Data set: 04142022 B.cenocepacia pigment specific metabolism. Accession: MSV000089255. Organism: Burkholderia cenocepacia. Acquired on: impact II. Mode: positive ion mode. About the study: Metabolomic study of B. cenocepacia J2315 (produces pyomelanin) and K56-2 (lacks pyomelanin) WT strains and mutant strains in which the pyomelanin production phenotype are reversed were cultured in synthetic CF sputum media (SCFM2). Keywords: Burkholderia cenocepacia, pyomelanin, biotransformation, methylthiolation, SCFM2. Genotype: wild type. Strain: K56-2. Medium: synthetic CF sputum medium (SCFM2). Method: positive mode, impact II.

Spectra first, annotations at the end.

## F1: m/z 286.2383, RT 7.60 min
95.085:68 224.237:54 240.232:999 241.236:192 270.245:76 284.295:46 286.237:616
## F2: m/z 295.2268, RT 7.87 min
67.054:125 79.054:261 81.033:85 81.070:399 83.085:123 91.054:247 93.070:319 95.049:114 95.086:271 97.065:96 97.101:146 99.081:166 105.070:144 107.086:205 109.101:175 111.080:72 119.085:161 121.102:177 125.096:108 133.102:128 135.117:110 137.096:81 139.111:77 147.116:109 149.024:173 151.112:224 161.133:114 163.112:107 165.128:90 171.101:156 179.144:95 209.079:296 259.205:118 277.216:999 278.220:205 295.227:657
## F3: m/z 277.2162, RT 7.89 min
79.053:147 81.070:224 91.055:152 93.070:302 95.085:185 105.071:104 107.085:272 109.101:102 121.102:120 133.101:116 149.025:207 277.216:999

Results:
F1 (286.2383): C16H32NO3+; most likely C16H31NO3 as [M+H]+. No structure assigned.
Peaks:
95.085 C7H11+
224.237 C15H30N+
240.232 C15H30NO+
286.237 C16H32NO3+ (precursor)
F2 (295.2268): The ion is C18H31O3+. Likely class: Fatty Acyls.
Peaks:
67.054 C5H7+
79.054 C6H7+
81.033 C5H5O+
81.070 C6H9+
83.085 C6H11+
91.054 C7H7+
93.070 C7H9+
95.049 C6H7O+
95.086 C7H11+
97.065 C6H9O+
97.101 C7H13+
99.081 C6H11O+
105.070 C8H9+
107.086 C8H11+
109.101 C8H13+
111.080 C7H11O+
119.085 C9H11+
121.102 C9H13+
125.096 C8H13O+
133.102 C10H13+
135.117 C10H15+
137.096 C9H13O+
139.111 C9H15O+
147.116 C11H15+
151.112 C10H15O+
161.133 C12H17+
163.112 C11H15O+
165.128 C11H17O+
171.101 C9H15O3+
179.144 C12H19O+
259.205 C18H27O+
277.216 C18H29O2+
295.227 C18H31O3+ (precursor)
F3 (277.2162): The ion is C18H29O2+.
Peaks:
81.070 C6H9+
91.055 C7H7+
93.070 C7H9+
95.085 C7H11+
105.071 C8H9+
107.085 C8H11+
109.101 C8H13+
121.102 C9H13+
133.101 C10H13+
277.216 C18H29O2+ (precursor)
